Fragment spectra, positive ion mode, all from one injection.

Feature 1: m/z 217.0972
73.0658 31 C4H9O+
87.0449 12 C4H7O2+
99.0449 10 C5H7O2+
101.0241 14
101.0605 16 C5H9O2+
115.0395 8
115.0758 26
117.0551 8
146.0604 14 C9H8NO+ loss of C3H5NO
155.0704 11
158.0603 100 C10H8NO+ loss of C2H5NO
159.0068 15
159.0640 13
175.0869 8 C10H11N2O+ loss of C2H2O
-> Ion formula C12H13N2O2+; adduct and structure open. This ion alone may not settle the call. RT = 2.2 min

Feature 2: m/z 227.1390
70.0661 8 C4H8N+
86.0608 30 C4H8NO+
86.0972 9 C5H12N+
114.0554 15 C5H8NO2+
117.0550 12 C5H9O3+
119.0529 6
128.0710 15 C6H10NO2+ loss of C5H9NO
141.1024 6 C7H13N2O+ loss of C4H6O2
156.0656 19 C7H10NO3+ loss of C4H9N
169.0857 7 C9H13O3+ loss of C2H6N2
183.1129 7 C9H15N2O2+ loss of C2H4O
199.1444 6 C10H19N2O2+ loss of CO
211.1080 8 C10H15N2O3+ loss of CH4
227.1391 100 precursor
-> Ion C11H19N2O3+, likely [M+H]+ of C11H18N2O3; structure open. Class: Carboxylic acids and derivatives. RT = 2.2 min

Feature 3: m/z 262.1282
57.0346 9 C3H5O+
70.0662 30 C4H8N+
86.0609 100 C4H8NO+
113.0602 11 C6H9O2+
117.0551 59 C5H9O3+
120.0812 26 C8H10N+
128.0711 7 C6H10NO2+
136.0761 13 C8H10NO+
145.0499 8 C6H9O4+
201.0761 7 C9H13O5+ loss of C2H7NO
202.9694 9
203.9687 7
244.1179 7 C11H18NO5+ loss of H2O
262.1265 8 precursor
-> Ion formula C11H20NO6+; adduct and structure open. RT = 2.2 min

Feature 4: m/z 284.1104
86.0973 5 C5H12N+
101.0241 6 C4H5O3+
117.0551 13 C5H9O3+
134.9792 20
136.0762 13 C8H10NO+
151.0728 8 C7H12NaO2+
152.9894 16
165.0549 7 C9H9O3+
168.0633 54 C6H11NNaO3+
175.0605 7 C7H11O5+
212.9933 5
218.0815 6
247.1177 7 C11H19O6+ loss of NNa
284.1107 100 precursor
-> Ion formula C11H19NNaO6+; adduct and structure open. This ion alone may not settle the call. RT = 2.3 min

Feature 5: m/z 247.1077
57.0346 22 C3H5O+
73.0658 11 C4H9O+
75.0451 29 C3H7O2+
86.0609 12 C4H8NO+
86.0972 14
101.0241 67 C4H5O3+
113.0601 11 C6H9O2+
117.0551 14 C5H9O3+
175.0604 46
187.0019 13
211.0869 38 C13H11N2O+ loss of 2 H2O
229.0971 95 C13H13N2O2+ loss of H2O
230.1006 15
247.1072 100 precursor
-> Ion C13H15N2O3+, likely [M+H]+ of C13H14N2O3; structure open. RT = 2.3 min

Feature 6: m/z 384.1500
57.0346 8 C3H5O+
73.0658 5 C4H9O+
79.0222 5
101.0605 10 C5H9O2+
117.0551 100 C5H9O3+
118.0584 5
143.0708 8
145.0498 10 C6H9O4+
159.0654 10 C7H11O4+
187.0609 4 C8H11O5+
191.0555 6 C7H11O6+
215.0553 7
315.1075 5
333.1181 13
-> Ion C14H26NO11+, likely [M+NH4]+ of C14H22O11; structure open. RT = 2.3 min

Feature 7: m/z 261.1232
57.0346 6 C3H5O+
70.0662 58 C4H8N+
86.0609 55 C4H8NO+
87.0449 7 C4H7O2+
98.0609 5 C5H8NO+
107.0498 11 C7H7O+
117.0550 27 C5H9O3+
120.0813 35 C8H10N+
136.0761 49 C8H10NO+
145.0498 5
155.0816 11 C7H11N2O2+
215.1183 7 C13H15N2O+ loss of CH2O2
233.1285 13 C13H17N2O2+ loss of CO
261.1235 100 precursor
-> Ion formula C14H17N2O3+; adduct and structure open. RT = 2.3 min

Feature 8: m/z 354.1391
57.0347 18 C3H5O+
73.0659 13 C4H9O+
79.0222 35
93.0554 11 C3H9O3+
117.0551 100 C5H9O3+
129.0554 14 C6H9O3+
143.0708 18
145.0498 33 C6H9O4+
159.0654 60 C7H11O4+
175.0605 27 C7H11O5+
185.0430 16
185.0813 15 C9H13O4+
187.0607 37 C8H11O5+
203.0922 12 C9H15O5+
-> Ion C13H24NO10+, likely [M+NH4]+ of C13H20O10; structure open. RT = 2.3 min

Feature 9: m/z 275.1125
57.0346 8 C3H5O+
73.0658 21 C4H9O+
75.0451 9 C3H7O2+
101.0241 33 C4H5O3+
101.0605 20 C5H9O2+
115.0372 7
117.0550 5 C5H9O3+
125.0239 7 C6H5O3+
129.0552 6 C6H9O3+
155.0704 100 C8H11O3+
156.0739 9
175.0604 9 C7H11O5+
183.0656 25 C9H11O4+ loss of C3H8O3
257.1020 12 C12H17O6+ loss of H2O
-> Ion formula C12H19O7+; adduct and structure open. RT = 2.3 min

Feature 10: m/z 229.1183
73.0658 11 C4H9O+
86.0608 76 C4H8NO+
86.0972 13 C5H12N+
101.0604 6 C5H9O2+
113.0350 20 C4H5N2O2+
129.0551 6 C6H9O3+
138.0552 10 C7H8NO2+ loss of C3H9NO2
141.1025 42 C7H13N2O+ loss of C3H4O3
143.0707 14
156.0655 7 C7H10NO3+ loss of C3H7NO
169.0973 61 C8H13N2O2+ loss of C2H4O2
211.1079 100 C10H15N2O3+ loss of H2O
212.1113 13
227.1391 13
-> Ion C10H17N2O4+, likely [M+H]+ of C10H16N2O4; structure open. Class: Carboxylic acids and derivatives. RT = 2.4 min

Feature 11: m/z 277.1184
73.0658 31 C4H9O+
79.0221 21
84.0452 18 C4H6NO+
100.0764 92 C5H10NO+
101.0604 17 C5H9O2+
117.0550 38 C5H9O3+
120.0812 100 C8H10N+
129.0551 28 C6H9O3+
139.0757 26 C8H11O2+
141.0913 41 C8H13O2+
155.0704 21 C8H11O3+
197.1288 18
231.1127 67 C13H15N2O2+ loss of CH2O2
259.1078 19 C14H15N2O3+ loss of H2O
-> Ion C14H17N2O4+, likely [M+H]+ of C14H16N2O4; structure open. RT = 2.5 min.
Chance of each structure for C14H16N2O4 [M+H]+: 3-(5-benzyl-3,6-dioxopiperazin-2-yl)propanoic acid, O=C(O)CCC1NC(=O)C(Cc2ccccc2)NC1=O 42%; other 58%

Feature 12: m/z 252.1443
73.0658 17 C4H9O+
101.0605 5 C5H9O2+
117.0551 16 C5H9O3+
121.0289 5 C7H5O2+
132.0118 4
143.0707 100
144.0740 7
150.9515 4
151.0729 10
190.0328 4
213.0735 7
215.0923 4
217.0710 5
236.0377 13
-> Ion C10H22NO6+, likely [M+NH4]+ of C10H18O6; structure open. RT = 2.5 min

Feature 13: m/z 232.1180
57.0346 11 C3H5O+
73.0658 9 C4H9O+
86.0609 100 C4H8NO+
86.0972 17 C5H12N+
87.0449 10 C4H7O2+
89.0242 8 C3H5O3+
103.0397 21 C4H7O3+
115.0394 9 C5H7O3+
117.0551 14 C5H9O3+
120.0812 13 C8H10N+
129.1027 7
143.0342 7 C6H7O4+ loss of C4H11NO
188.0745 6
215.0918 8 C10H15O5+ loss of NH3
-> Ion formula C10H18NO5+; adduct and structure open. RT = 2.5 min

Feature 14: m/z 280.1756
57.0346 7 C3H5O+
79.0222 6
101.0240 8 C4H5O3+
115.0394 10 C5H7O3+
117.0550 100 C5H9O3+
118.0584 6
129.0551 22 C6H9O3+
145.0499 16 C6H9O4+
189.0760 6
217.0710 7
222.0220 11
245.0656 13
245.1021 7
263.9961 21
-> Ion C12H26NO6+, likely [M+NH4]+ of C12H22O6; structure open. RT = 2.5 min

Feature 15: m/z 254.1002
73.0658 26 C4H9O+
98.9760 14
103.0397 17 C4H7O3+
110.0606 22 C6H8NO+
116.9864 14
117.0551 32 C5H9O3+
143.0707 80
151.0729 19 C7H12NaO2+
163.0755 12 C10H11O2+ loss of H6NNaO3
176.9897 23
183.0269 14 C6H8NaO5+ loss of C4H9N
195.0004 39
236.0378 27
254.0999 100 precursor
-> Ion formula C10H17NNaO5+; adduct and structure open. This ion alone may not settle the call. RT = 2.5 min

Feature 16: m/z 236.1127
57.0346 10 C3H5O+
73.0658 72 C4H9O+
79.0222 14
101.0240 24 C4H5O3+
101.0604 44 C5H9O2+
111.0446 9 C6H7O2+
113.0602 33 C6H9O2+
117.0550 25 C5H9O3+
129.0551 100 C6H9O3+
143.0706 27
158.0601 11
194.0277 13
201.0761 55 C9H13O5+ loss of H2O + NH3
201.1126 43
-> Ion C9H18NO6+, likely [M+NH4]+ of C9H14O6; structure open. RT = 2.6 min

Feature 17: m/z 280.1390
57.0346 9 C3H5O+
79.0222 9
101.0240 13 C4H5O3+
111.0445 13 C6H7O2+
117.0550 100 C5H9O3+
120.0812 9
129.0551 26 C6H9O3+
136.0760 26
145.0498 18 C6H9O4+
175.0604 21 C7H11O5+
234.0762 11
245.0655 14
245.1020 23 C11H17O6+ loss of H2O + NH3
263.9961 51
-> Ion formula C11H22NO7+; adduct and structure open. RT = 2.6 min

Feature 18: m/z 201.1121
73.0657 19 C4H9O+
83.0499 20 C5H7O+
101.0240 14 C4H5O3+
101.0603 7 C5H9O2+
109.0288 36 C6H5O2+ loss of C4H12O2
110.0322 5
111.0444 43 C6H7O2+ loss of C4H10O2
111.0808 5 C7H11O+ loss of C3H6O3
129.0550 100 C6H9O3+ loss of C4H8O
130.0583 7
139.0756 78 C8H11O2+ loss of C2H6O2
140.0789 18
181.0863 11
201.1123 47 precursor
-> Ion formula C10H17O4+; adduct and structure open. RT = 2.6 min.
Chance of each structure for C10H16O4 [M+H]+: 1,6-dioxacyclododecane-7,12-dione, O=C1CCCCC(=O)OCCCCO1 10%; other 90%

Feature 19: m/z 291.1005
73.0658 34 C4H9O+
86.0609 30 C4H8NO+
87.0449 23 C4H7O2+
101.0604 35 C5H9O2+
115.0393 28 C5H7O3+
117.0550 30 C5H9O3+
118.0866 25 C5H12NO2+
127.0758 47 C7H11O2+
129.0550 48 C6H9O3+
145.0498 23 C6H9O4+
146.0273 25 C5H8NO2S+
199.0906 36 C9H15N2OS+ loss of C2H4O4
202.1076 40 C9H16NO4+ loss of C2H3NOS
245.0954 100 C10H17N2O3S+ loss of CH2O2
-> Ion C11H19N2O5S+, likely [M+H]+ of C11H18N2O5S; structure open. Class: Carboxylic acids and derivatives. RT = 2.6 min.
Chance of each structure for C11H18N2O5S [M+H]+: CC(C)C(NC(=O)C1CSCC(C(=O)O)N1)C(=O)O (in silico) 10%; other 90%

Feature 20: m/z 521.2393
68.0504 3
86.0609 12 C4H8NO+
117.0552 2
120.0813 18 C8H10N+
187.1232 4
215.1182 16 C13H15N2O+
216.1214 2
233.1285 7 C13H17N2O2+
234.1321 1
243.1127 3
261.1235 100 C14H17N2O3+
262.1268 17
263.1312 1
347.0794 3
-> Ion formula C28H33N4O6+; adduct and structure open. Class: Carboxylic acids and derivatives. RT = 2.6 min

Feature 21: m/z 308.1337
57.0346 18 C3H5O+
73.0658 22 C4H9O+
103.0397 20 C4H7O3+
111.0446 19 C6H7O2+
117.0550 100 C5H9O3+
129.0551 82 C6H9O3+
145.0498 46 C6H9O4+
150.9513 22
183.0656 23 C9H11O4+
192.9621 19
237.0243 22
247.0086 74
265.0195 17
273.0970 16 C12H17O7+ loss of H2O + NH3
-> Ion C12H22NO8+, likely [M+NH4]+ of C12H18O8; structure open. RT = 2.6 min

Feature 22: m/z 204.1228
57.0346 20 C3H5O+
73.0658 28 C4H9O+
83.0500 21 C5H7O+
85.0293 17 C4H5O2+
87.0449 23 C4H7O2+
88.0402 27 C3H6NO2+
101.0241 99 C4H5O3+
103.0397 12 C4H7O3+
111.0445 34 C6H7O2+ loss of C3H11NO2
112.0479 14
120.0812 22 C8H10N+ loss of CH8O4
129.0551 100 C6H9O3+ loss of C3H9NO
130.0585 34
202.1161 18
-> Ion formula C9H18NO4+; adduct and structure open. RT = 2.7 min

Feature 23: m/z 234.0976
67.0552 4
73.0658 5 C4H9O+
87.0449 3
89.0242 3
100.0764 3
101.0604 6 C5H9O2+
111.0445 20 C6H7O2+
117.0550 4
129.0552 100 C6H9O3+
130.0584 7
171.0653 23 C8H11O4+ loss of CH5NO2
189.0760 7 C8H13O5+ loss of CH3NO
201.0759 4
217.0709 4
-> Ion C9H16NO6+, likely [M+NH4]+ of C9H12O6; structure open. RT = 2.7 min

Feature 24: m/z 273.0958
73.0658 100 C4H9O+
86.0609 18
101.0241 54 C4H5O3+
101.0605 56 C5H9O2+
111.0446 37 C6H7O2+
112.0762 19
117.0551 33 C5H9O3+
129.0552 39 C6H9O3+
141.0914 55 C8H13O2+
155.0704 27 C8H11O3+
171.0655 25 C8H11O4+
202.0870 23
255.0840 19
273.0950 34 precursor
-> Ion formula C12H17O7+; adduct and structure open. RT = 2.7 min

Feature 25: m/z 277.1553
73.0658 12
79.0222 4
86.0973 43 C5H12N+
107.0498 25 C7H7O+
117.0551 4
120.0813 9
136.0762 100 C8H10NO+
137.0797 9
143.0708 6
171.1130 24 C8H15N2O2+
204.1388 11
232.1336 9 C14H18NO2+ loss of CH3NO
249.1600 17 C14H21N2O2+ loss of CO
277.1548 25 precursor
-> Tentative: Cyclo(Tyr-Leu) (C15H20N2O3, [M+H]+), CC(C)CC1NC(=O)C(Cc2ccc(O)cc2)NC1=O, or a close isomer. RT = 2.9 min

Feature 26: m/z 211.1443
70.0662 23 C4H8N+
73.0658 5 C4H9O+
83.0136 4 C4H3O2+
86.0973 17 C5H12N+
88.0766 5 C4H10NO+
98.9761 3
112.0762 3 C6H10NO+ loss of C5H9NO
151.0756 8 C9H11O2+ loss of C2H8N2
158.9769 6
159.0066 5
170.1177 3 C9H16NO2+ loss of C2H3N
183.1497 11 C10H19N2O+ loss of CO
195.0643 3
211.1445 100 precursor
-> Ion formula C11H19N2O2+; adduct and structure open. Class: Carboxylic acids and derivatives. RT = 3.0 min.
Chance of each structure for C11H18N2O2 [M+H]+: Cyclo(proline-leucine), CC(C)CC1NC(=O)C2CCCN2C1=O 32%; other 68%

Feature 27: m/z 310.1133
57.0346 9 C3H5O+
73.0658 10 C4H9O+
101.0604 5 C5H9O2+
117.0550 40 C5H9O3+
129.0552 6 C6H9O3+
143.0706 25
145.0499 7 C6H9O4+
159.0653 100 C7H11O4+
160.0681 8
175.9592 4
189.0759 4 C8H13O5+
233.0657 8 C9H13O7+ loss of C2H7NO2
237.9591 5
275.1127 6
-> Ion C11H20NO9+, likely [M+NH4]+ of C11H16O9; structure open. RT = 3.0 min

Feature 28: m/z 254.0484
104.0172 6 C3H6NOS+
114.0012 6 C4H4NOS+
115.0757 3
122.0605 7 C7H8NO+
132.0119 100 C4H6NO2S+
133.0151 4
133.0289 7 C8H5O2+
143.0706 45
144.0739 7
160.0065 29 C5H6NO3S+ loss of C6H6O
180.0479 5 C9H10NOS+ loss of C2H2O3
226.0533 68 C10H12NO3S+ loss of CO
227.0564 9
254.0483 9 precursor
-> Ion formula probably C11H12NO4S+. RT = 3.0 min

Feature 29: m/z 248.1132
57.0346 30 C3H5O+
59.0503 31 C3H7O+
73.0658 40 C4H9O+
85.0293 32 C4H5O2+
86.0972 36 C5H12N+
101.0605 41 C5H9O2+
103.0761 32 C5H11O2+
117.0551 100 C5H9O3+
128.1075 79 C7H14NO+
132.0661 30 C5H10NO3+
143.0708 24
146.0604 49 C9H8NO+
202.0866 45
215.0918 43
-> Ion formula probably C10H18NO6+. RT = 3.0 min

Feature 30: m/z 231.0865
57.0346 12 C3H5O+
71.0138 100 C3H3O2+
73.0658 39 C4H9O+
85.0292 9 C4H5O2+
86.0972 24
87.0449 17 C4H7O2+
89.0242 28 C3H5O3+
101.0241 12 C4H5O3+
103.0397 17 C4H7O3+
115.0394 18 C5H7O3+
117.0550 22 C5H9O3+
128.1075 16
168.0496 7
231.0866 18 precursor
-> Formula C10H14O6 ([M+H]+), rings plus double bonds: 4. No structure assigned. RT = 3.1 min

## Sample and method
Organism or sample type: Fusarium fujikuroi
MS platform: Q Exactive
This injection: material: culture extract; medium: high-nitrogen ICI medium (60 mM NH4NO3); treatment: unconditioned medium control
Data set: Fusarium
Tags: Co-Culture 10% ICI 100% ICI
Accession: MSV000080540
